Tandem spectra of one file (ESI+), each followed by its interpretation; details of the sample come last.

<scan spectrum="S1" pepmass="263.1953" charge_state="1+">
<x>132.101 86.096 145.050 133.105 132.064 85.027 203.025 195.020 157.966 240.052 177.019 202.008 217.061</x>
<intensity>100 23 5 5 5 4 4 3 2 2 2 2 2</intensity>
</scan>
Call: Composition C12H27N2O4+; not identified further. Likely class: Carboxylic acids and derivatives. RT 0.6 min.
Annotated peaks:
  132.101: C6H14NO2+
  132.064: C5H10NO3+
  86.096: C5H12N+
  85.027: C4H5O2+

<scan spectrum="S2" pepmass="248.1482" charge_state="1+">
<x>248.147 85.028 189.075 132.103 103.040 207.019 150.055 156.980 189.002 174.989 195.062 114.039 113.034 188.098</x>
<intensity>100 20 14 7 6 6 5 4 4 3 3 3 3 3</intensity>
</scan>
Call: Level 3: CAR 4:0;O | C11H21NO5 | [M+H]+. RT 0.6 min.
Annotated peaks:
  248.147: precursor
  189.075: C8H13O5+ (C3H9N lost)
  150.055: C8H8NO2+ (C3H14O3 lost)
  103.040: C4H7O3+
  85.028: C4H5O2+

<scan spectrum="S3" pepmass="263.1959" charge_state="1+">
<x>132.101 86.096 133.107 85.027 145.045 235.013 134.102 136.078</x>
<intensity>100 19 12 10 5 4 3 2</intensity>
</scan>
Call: Composition C12H27N2O4+; not identified further. Likely class: Carboxylic acids and derivatives. RT 0.6 min.
Annotated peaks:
  132.101: C6H14NO2+
  86.096: C5H12N+
  85.027: C4H5O2+

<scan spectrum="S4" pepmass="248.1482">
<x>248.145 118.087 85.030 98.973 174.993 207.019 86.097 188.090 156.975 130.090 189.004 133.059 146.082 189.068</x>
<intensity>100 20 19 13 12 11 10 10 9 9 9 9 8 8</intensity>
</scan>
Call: No annotation. RT 0.5 min.

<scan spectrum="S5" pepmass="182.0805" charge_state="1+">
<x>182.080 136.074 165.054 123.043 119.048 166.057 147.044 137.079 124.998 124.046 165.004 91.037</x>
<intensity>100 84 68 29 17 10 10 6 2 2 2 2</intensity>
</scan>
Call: Tyrosine, C9H11NO3, [M+H]+, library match (level 2). SMILES c1(O)ccc(CC(N)C(=O)O)cc1. Compound class: Organic acids and derivatives > Carboxylic acids and derivatives. RT 0.4 min.
Annotated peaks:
  182.080: precursor
  165.054: C9H9O3+ (NH3 lost)
  147.044: C9H7O2+ (H2O + NH3 lost)
  136.074: C8H10NO+ (CH2O2 lost)
  123.043: C7H7O2+ (C2H5NO lost)
  119.048: C8H7O+ (CH5NO2 lost)

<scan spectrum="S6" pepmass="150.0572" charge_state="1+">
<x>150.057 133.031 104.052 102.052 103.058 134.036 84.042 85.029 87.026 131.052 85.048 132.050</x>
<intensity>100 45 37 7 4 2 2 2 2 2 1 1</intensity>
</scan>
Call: [M+H]+ of C5H11NO2S: Methionine, CSCCC(N)C(=O)O. Likely class: Carboxylic acids and derivatives. RT 0.4 min.
Ranked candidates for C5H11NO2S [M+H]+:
  0.90 Methionine, CSCCC(N)C(=O)O
  0.10 not listed
Annotated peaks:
  150.057: precursor
  133.031: C5H9O2S+ (NH3 lost)
  104.052: C4H10NS+ (CH2O2 lost)

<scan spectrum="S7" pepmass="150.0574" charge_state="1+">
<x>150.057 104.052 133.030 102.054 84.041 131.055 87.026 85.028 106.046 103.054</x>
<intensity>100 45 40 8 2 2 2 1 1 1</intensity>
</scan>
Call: [M+H]+ of C5H11NO2S: Methionine, CSCCC(N)C(=O)O. Likely class: Carboxylic acids and derivatives. RT 0.4 min.
Ranked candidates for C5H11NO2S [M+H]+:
  0.91 Methionine, CSCCC(N)C(=O)O
  0.09 not listed
Annotated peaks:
  150.057: precursor
  133.030: C5H9O2S+ (NH3 lost)
  104.052: C4H10NS+ (CH2O2 lost)
  102.054: C4H8NO2+ (CH4S lost)

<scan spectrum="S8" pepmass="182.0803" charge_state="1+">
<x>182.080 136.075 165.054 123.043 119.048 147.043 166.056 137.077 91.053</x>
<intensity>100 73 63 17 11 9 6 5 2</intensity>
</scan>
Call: Level 2: Tyrosine | C9H11NO3 | [M+H]+ | NC(Cc1ccc(O)cc1)C(=O)O. Belongs to Organic acids and derivatives / Carboxylic acids and derivatives. RT 0.6 min.
Annotated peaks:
  182.080: precursor
  165.054: C9H9O3+ (NH3 lost)
  147.043: C9H7O2+ (H2O + NH3 lost)
  136.075: C8H10NO+ (CH2O2 lost)
  123.043: C7H7O2+ (C2H5NO lost)
  119.048: C8H7O+ (CH5NO2 lost)

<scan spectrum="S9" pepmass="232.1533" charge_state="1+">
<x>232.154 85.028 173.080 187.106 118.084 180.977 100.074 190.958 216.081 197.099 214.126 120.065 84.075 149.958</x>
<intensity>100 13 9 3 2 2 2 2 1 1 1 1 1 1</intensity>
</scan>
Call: Composition C11H22NO4+; not identified further. RT 0.4 min.
Annotated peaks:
  232.154: precursor
  173.080: C8H13O4+ (C3H9N lost)
  120.065: C4H10NO3+
  118.084: C5H12NO2+
  100.074: C5H10NO+
  85.028: C4H5O2+

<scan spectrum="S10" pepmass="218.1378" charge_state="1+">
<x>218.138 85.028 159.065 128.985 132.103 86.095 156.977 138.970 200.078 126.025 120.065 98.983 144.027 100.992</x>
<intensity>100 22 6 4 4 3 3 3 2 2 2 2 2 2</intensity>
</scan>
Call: Composition C10H20NO4+; not identified further. RT 0.4 min.
Annotated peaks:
  218.138: precursor
  159.065: C7H11O4+ (C3H9N lost)
  120.065: C4H10NO3+ (C6H10O lost)
  86.095: C5H12N+
  85.028: C4H5O2+

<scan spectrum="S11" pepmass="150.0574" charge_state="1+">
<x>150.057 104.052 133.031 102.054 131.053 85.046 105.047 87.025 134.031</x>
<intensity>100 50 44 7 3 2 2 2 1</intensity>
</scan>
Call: [M+H]+ of C5H11NO2S: Methionine, CSCCC(N)C(=O)O. Likely class: Carboxylic acids and derivatives. RT 0.4 min.
Ranked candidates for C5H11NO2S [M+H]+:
  0.91 Methionine, CSCCC(N)C(=O)O
  0.09 not listed
Annotated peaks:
  150.057: precursor
  133.031: C5H9O2S+ (NH3 lost)
  104.052: C4H10NS+ (CH2O2 lost)
  102.054: C4H8NO2+ (CH4S lost)

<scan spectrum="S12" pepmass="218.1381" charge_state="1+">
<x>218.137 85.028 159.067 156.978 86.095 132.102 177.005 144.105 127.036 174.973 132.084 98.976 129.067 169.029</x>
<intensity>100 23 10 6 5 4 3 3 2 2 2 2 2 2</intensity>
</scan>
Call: Composition C10H20NO4+; not identified further. RT 0.4 min.
Annotated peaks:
  218.137: precursor
  132.102: C6H14NO2+ (C4H6O2 lost)
  86.095: C5H12N+
  85.028: C4H5O2+

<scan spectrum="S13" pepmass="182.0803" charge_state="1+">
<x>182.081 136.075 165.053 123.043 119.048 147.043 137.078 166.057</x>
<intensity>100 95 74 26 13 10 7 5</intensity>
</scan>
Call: [M+H]+ of Tyrosine (C9H11NO3); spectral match. NC(Cc1ccc(O)cc1)C(=O)O. Class: Organic acids and derivatives / Carboxylic acids and derivatives. RT 0.6 min.
Annotated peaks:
  182.081: precursor
  165.053: C9H9O3+ (NH3 lost)
  147.043: C9H7O2+ (H2O + NH3 lost)
  136.075: C8H10NO+ (CH2O2 lost)
  123.043: C7H7O2+ (C2H5NO lost)
  119.048: C8H7O+ (CH5NO2 lost)

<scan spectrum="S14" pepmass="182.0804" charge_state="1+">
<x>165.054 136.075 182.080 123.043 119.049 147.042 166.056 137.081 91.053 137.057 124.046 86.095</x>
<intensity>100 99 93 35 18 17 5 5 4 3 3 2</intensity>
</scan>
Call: Tyrosine, C9H11NO3, [M+H]+, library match (level 2). SMILES NC(Cc1ccc(O)cc1)C(=O)O Regioisomers cannot be ruled out by MS2. Belongs to Carboxylic acids and derivatives. RT 0.4 min.
Annotated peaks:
  182.080: precursor
  165.054: C9H9O3+ (NH3 lost)
  147.042: C9H7O2+ (H2O + NH3 lost)
  136.075: C8H10NO+ (CH2O2 lost)
  123.043: C7H7O2+ (C2H5NO lost)
  119.049: C8H7O+ (CH5NO2 lost)

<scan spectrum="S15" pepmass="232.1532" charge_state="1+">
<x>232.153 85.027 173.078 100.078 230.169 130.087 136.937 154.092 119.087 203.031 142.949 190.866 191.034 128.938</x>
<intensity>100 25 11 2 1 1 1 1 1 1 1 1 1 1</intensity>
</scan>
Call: Composition C11H22NO4+; not identified further. RT 0.4 min.
Annotated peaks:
  232.153: precursor
  173.078: C8H13O4+ (C3H9N lost)
  85.027: C4H5O2+

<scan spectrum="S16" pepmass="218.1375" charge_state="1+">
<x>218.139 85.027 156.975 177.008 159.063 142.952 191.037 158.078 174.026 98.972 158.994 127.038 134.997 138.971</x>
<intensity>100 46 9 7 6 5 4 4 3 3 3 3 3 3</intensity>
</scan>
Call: Composition C10H20NO4+; not identified further. RT 0.4 min.
Annotated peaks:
  218.139: precursor
  159.063: C7H11O4+ (C3H9N lost)
  85.027: C4H5O2+

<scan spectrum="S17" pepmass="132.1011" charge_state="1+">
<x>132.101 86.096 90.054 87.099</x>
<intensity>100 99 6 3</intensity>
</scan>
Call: C6H14NO2+; most likely C6H13NO2 as [M+H]+. No structure assigned. Likely class: Carboxylic acids and derivatives. RT 0.3 min.
Ranked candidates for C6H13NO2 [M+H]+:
  0.09 2-(propylamino)propanoic acid, CCCNC(C)C(=O)O
  0.09 Leucine, CC(C)CC(N)C(=O)O
  0.82 not listed
Annotated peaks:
  132.101: precursor
  90.054: C3H8NO2+ (C3H6 lost)
  86.096: C5H12N+ (CH2O2 lost)

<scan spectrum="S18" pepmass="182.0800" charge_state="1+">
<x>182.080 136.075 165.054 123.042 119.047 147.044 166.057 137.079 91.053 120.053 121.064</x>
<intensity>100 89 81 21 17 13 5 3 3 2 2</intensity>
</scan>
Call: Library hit: Tyrosine; C9H11NO3; [M+H]+; NC(Cc1ccc(O)cc1)C(=O)O. Compound class: Organic acids and derivatives > Carboxylic acids and derivatives. RT 0.4 min.
Annotated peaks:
  182.080: precursor
  165.054: C9H9O3+ (NH3 lost)
  147.044: C9H7O2+ (H2O + NH3 lost)
  136.075: C8H10NO+ (CH2O2 lost)
  123.042: C7H7O2+ (C2H5NO lost)
  119.047: C8H7O+ (CH5NO2 lost)

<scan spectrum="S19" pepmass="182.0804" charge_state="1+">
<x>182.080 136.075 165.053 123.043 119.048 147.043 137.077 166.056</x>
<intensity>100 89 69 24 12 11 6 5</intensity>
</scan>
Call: [M+H]+, C9H11NO3, c1cc(O)ccc1CC(N)C(=O)O, Tyrosine [level 2]. Class: Carboxylic acids and derivatives. RT 0.6 min.
Annotated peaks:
  182.080: precursor
  165.053: C9H9O3+ (NH3 lost)
  147.043: C9H7O2+ (H2O + NH3 lost)
  136.075: C8H10NO+ (CH2O2 lost)
  123.043: C7H7O2+ (C2H5NO lost)
  119.048: C8H7O+ (CH5NO2 lost)

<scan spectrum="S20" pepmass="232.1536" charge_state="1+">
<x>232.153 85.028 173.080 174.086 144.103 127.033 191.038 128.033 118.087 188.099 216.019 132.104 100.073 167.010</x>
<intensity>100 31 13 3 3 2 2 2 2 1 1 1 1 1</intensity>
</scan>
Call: Level 3: CAR 4:0 | C11H21NO4 | [M+H]+. The spectrum gives chain length, not branching or attachment site. RT 0.4 min.
Annotated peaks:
  232.153: precursor
  173.080: C8H13O4+ (C3H9N lost)
  118.087: C5H12NO2+
  85.028: C4H5O2+

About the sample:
Organism or sample type: Mus musculus
MS platform: Bruker impact HD (Q-TOF)
Study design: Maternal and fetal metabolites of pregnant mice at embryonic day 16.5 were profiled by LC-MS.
Time: embryonic day 16.5
Dataset: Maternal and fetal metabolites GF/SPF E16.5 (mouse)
